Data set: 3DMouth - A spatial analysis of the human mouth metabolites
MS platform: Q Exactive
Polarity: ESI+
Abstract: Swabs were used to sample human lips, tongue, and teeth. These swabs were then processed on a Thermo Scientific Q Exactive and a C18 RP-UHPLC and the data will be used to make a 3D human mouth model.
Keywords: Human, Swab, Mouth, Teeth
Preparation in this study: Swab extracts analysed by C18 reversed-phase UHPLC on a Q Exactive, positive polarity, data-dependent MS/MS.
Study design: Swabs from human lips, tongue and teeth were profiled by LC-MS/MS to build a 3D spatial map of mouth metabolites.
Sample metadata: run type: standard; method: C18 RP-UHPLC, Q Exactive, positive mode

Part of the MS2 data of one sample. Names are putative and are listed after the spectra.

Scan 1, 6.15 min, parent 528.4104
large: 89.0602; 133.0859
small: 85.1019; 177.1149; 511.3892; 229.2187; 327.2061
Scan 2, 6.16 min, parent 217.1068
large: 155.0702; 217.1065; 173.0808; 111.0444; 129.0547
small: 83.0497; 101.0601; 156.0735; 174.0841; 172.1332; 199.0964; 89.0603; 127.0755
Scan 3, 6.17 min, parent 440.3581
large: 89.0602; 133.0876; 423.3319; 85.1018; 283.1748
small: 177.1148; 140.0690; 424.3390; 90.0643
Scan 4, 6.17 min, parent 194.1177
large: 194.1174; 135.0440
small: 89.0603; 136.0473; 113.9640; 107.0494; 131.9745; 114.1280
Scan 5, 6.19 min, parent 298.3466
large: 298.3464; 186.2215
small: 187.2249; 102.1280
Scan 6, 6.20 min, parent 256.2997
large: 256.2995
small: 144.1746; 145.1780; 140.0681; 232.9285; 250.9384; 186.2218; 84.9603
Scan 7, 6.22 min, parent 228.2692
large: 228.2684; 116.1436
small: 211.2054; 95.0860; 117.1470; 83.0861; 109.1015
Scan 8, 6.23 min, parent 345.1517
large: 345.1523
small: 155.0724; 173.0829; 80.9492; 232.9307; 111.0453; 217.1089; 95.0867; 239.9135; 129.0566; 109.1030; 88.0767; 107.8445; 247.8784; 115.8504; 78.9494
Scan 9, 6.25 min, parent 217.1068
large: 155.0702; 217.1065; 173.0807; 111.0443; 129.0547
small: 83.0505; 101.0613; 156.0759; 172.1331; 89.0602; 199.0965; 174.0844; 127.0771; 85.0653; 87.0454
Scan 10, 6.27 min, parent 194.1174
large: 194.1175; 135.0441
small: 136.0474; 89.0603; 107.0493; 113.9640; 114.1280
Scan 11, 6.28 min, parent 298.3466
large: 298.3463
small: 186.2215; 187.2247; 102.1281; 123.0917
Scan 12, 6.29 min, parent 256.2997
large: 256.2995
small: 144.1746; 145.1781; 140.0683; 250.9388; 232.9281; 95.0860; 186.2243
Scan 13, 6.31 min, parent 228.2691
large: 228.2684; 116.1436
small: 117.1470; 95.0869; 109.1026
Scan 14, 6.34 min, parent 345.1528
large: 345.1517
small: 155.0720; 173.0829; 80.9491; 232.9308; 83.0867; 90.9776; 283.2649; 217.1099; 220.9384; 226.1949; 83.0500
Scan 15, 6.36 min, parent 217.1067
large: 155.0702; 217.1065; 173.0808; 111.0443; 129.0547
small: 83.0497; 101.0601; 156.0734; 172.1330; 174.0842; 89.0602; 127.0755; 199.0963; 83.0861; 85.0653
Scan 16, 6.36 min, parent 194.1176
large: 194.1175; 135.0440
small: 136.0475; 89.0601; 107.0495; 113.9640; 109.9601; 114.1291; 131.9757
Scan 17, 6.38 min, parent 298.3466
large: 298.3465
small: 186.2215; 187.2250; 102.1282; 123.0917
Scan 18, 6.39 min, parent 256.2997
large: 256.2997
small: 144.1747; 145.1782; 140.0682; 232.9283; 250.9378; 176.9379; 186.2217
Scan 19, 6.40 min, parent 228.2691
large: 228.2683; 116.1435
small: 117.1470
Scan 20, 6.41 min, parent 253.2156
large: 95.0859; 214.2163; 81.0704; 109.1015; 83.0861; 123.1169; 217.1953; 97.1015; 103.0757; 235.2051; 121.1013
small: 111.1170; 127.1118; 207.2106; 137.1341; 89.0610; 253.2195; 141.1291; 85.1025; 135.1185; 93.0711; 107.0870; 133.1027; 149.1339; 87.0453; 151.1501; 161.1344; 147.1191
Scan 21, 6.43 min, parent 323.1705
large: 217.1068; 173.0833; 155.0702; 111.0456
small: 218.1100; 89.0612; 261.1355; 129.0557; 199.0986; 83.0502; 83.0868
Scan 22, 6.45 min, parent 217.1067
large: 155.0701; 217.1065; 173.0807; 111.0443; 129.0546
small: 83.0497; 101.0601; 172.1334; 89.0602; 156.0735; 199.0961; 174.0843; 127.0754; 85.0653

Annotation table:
1 (528.4104): Ion C26H58NO9+, likely [M+NH4]+ of C26H54O9; structure open. Class: Organooxygen compounds.
Chance of each structure for C26H54O9 [M+NH4]+: CCCCCCCCCCOCCOCCOCCOCCOCCOCCOCCOCCO: 0.47; CC(C)CCCCCCCOCCOCCOCCOCCOCCOCCOCCOCCO: 0.08; CCCCCC(CCC)COCCOCCOCCOCCOCCOCCOCCOCCO: 0.04; none of these: 0.41
Assigned peaks: 511.3892: C26H55O9+ (NH3 lost); 327.2061: C14H31O8+; 229.2187: C14H29O2+; 133.0859: C6H13O3+; 89.0602: C4H9O2+; 85.1019: C6H13+
2 (217.1068): The ion is C10H17O5+.
Assigned peaks: 217.1065: precursor; 199.0964: C10H15O4+ (H2O lost); 173.0808: C8H13O4+ (C2H4O lost); 155.0702: C8H11O3+ (C2H6O2 lost); 129.0547: C6H9O3+ (C4H8O2 lost); 127.0755: C7H11O2+ (C3H6O3 lost); 111.0444: C6H7O2+; 101.0601: C5H9O2+; 89.0603: C4H9O2+; 83.0497: C5H7O+
3 (440.3581): Ion C22H50NO7+, likely [M+NH4]+ of C22H46O7; structure open. Class: Organooxygen compounds.
Chance of each structure for C22H46O7 [M+NH4]+: CCCCCCCCCCOCCOCCOCCOCCOCCOCCO: 0.45; CC(C)CCCCCCCOCCOCCOCCOCCOCCOCCO: 0.06; none of these: 0.49
Assigned peaks: 423.3319: C22H47O7+ (NH3 lost); 283.1748: C12H27O7+; 133.0876: C6H13O3+; 89.0602: C4H9O2+; 85.1018: C6H13+
4 (194.1177): The ion is C11H16NO2+.
Assigned peaks: 194.1174: precursor; 135.0440: C8H7O2+ (C3H9N lost); 107.0494: C7H7O+ (C4H9NO lost)
5 (298.3466): The ion is C20H44N+. Class: Organonitrogen compounds.
Assigned peaks: 298.3464: precursor; 186.2215: C12H28N+; 102.1280: C6H16N+
6 (256.2997): The ion is C17H38N+.
Assigned peaks: 256.2995: precursor; 186.2218: C12H28N+ (C5H10 lost); 144.1746: C9H22N+
7 (228.2692): The ion is C15H34N+. Class: Organonitrogen compounds.
Assigned peaks: 228.2684: precursor; 116.1436: C7H18N+; 83.0861: C6H11+
8 (345.1517): The ion is C14H26NaO8+. Class: Fatty Acyls. This ion alone may not settle the call.
Assigned peaks: 345.1523: precursor; 217.1089: C10H17O5+; 173.0829: C8H13O4+; 155.0724: C8H11O3+; 129.0566: C6H9O3+; 111.0453: C6H7O2+; 109.1030: C8H13+; 95.0867: C7H11+
9 (217.1068): The ion is C10H17O5+.
Assigned peaks: 217.1065: precursor; 199.0965: C10H15O4+ (H2O lost); 173.0807: C8H13O4+ (C2H4O lost); 155.0702: C8H11O3+ (C2H6O2 lost); 129.0547: C6H9O3+ (C4H8O2 lost); 127.0771: C7H11O2+ (C3H6O3 lost); 111.0443: C6H7O2+; 101.0613: C5H9O2+; 89.0602: C4H9O2+; 87.0454: C4H7O2+; 85.0653: C5H9O+; 83.0505: C5H7O+
10 (194.1174): The ion is C11H16NO2+.
Assigned peaks: 194.1175: precursor; 135.0441: C8H7O2+ (C3H9N lost); 107.0493: C7H7O+ (C4H9NO lost)
11 (298.3466): The ion is C20H44N+. Class: Organonitrogen compounds.
Assigned peaks: 298.3463: precursor; 186.2215: C12H28N+; 102.1281: C6H16N+
12 (256.2997): The ion is C17H38N+.
Assigned peaks: 256.2995: precursor; 186.2243: C12H28N+ (C5H10 lost); 144.1746: C9H22N+
13 (228.2691): The ion is C15H34N+. Class: Organonitrogen compounds.
Assigned peaks: 228.2684: precursor; 116.1436: C7H18N+
14 (345.1528): The ion is C14H26NaO8+. Class: Fatty Acyls. This ion alone may not settle the call.
Assigned peaks: 345.1517: precursor; 217.1099: C10H17O5+; 173.0829: C8H13O4+; 155.0720: C8H11O3+; 83.0867: C6H11+; 83.0500: C5H7O+
15 (217.1067): The ion is C10H17O5+.
Assigned peaks: 217.1065: precursor; 199.0963: C10H15O4+ (H2O lost); 173.0808: C8H13O4+ (C2H4O lost); 155.0702: C8H11O3+ (C2H6O2 lost); 129.0547: C6H9O3+ (C4H8O2 lost); 127.0755: C7H11O2+ (C3H6O3 lost); 111.0443: C6H7O2+; 101.0601: C5H9O2+; 89.0602: C4H9O2+; 85.0653: C5H9O+; 83.0861: C6H11+; 83.0497: C5H7O+
16 (194.1176): The ion is C11H16NO2+.
Assigned peaks: 194.1175: precursor; 135.0440: C8H7O2+ (C3H9N lost); 107.0495: C7H7O+ (C4H9NO lost)
17 (298.3466): The ion is C20H44N+. Class: Organonitrogen compounds.
Assigned peaks: 298.3465: precursor; 186.2215: C12H28N+; 102.1282: C6H16N+
18 (256.2997): The ion is C17H38N+. Class: Organonitrogen compounds.
Assigned peaks: 256.2997: precursor; 186.2217: C12H28N+ (C5H10 lost); 144.1747: C9H22N+
19 (228.2691): The ion is C15H34N+. Class: Organonitrogen compounds.
Assigned peaks: 228.2683: precursor; 116.1435: C7H18N+
20 (253.2156): The ion is C16H29O2+. Class: Fatty Acyls.
Assigned peaks: 253.2195: precursor; 235.2051: C16H27O+ (H2O lost); 217.1953: C16H25+ (2 H2O lost); 207.2106: C15H27+ (CH2O2 lost); 151.1501: C11H19+; 149.1339: C11H17+; 141.1291: C9H17O+; 137.1341: C10H17+; 135.1185: C10H15+; 133.1027: C10H13+; 127.1118: C8H15O+; 123.1169: C9H15+; 121.1013: C9H13+; 111.1170: C8H15+; 109.1015: C8H13+; 107.0870: C8H11+; 103.0757: C5H11O2+; 97.1015: C7H13+; 95.0859: C7H11+; 93.0711: C7H9+; 87.0453: C4H7O2+; 85.1025: C6H13+; 83.0861: C6H11+; 81.0704: C6H9+
21 (323.1705): The ion is C14H27O8+.
Assigned peaks: 261.1355: C12H21O6+ (C2H6O2 lost); 217.1068: C10H17O5+; 173.0833: C8H13O4+; 155.0702: C8H11O3+; 129.0557: C6H9O3+; 111.0456: C6H7O2+; 89.0612: C4H9O2+; 83.0868: C6H11+; 83.0502: C5H7O+
22 (217.1067): The ion is C10H17O5+. May be an in-source fragment.
Assigned peaks: 217.1065: precursor; 199.0961: C10H15O4+ (H2O lost); 173.0807: C8H13O4+ (C2H4O lost); 155.0701: C8H11O3+ (C2H6O2 lost); 129.0546: C6H9O3+ (C4H8O2 lost); 127.0754: C7H11O2+ (C3H6O3 lost); 111.0443: C6H7O2+; 101.0601: C5H9O2+; 89.0602: C4H9O2+; 85.0653: C5H9O+; 83.0497: C5H7O+
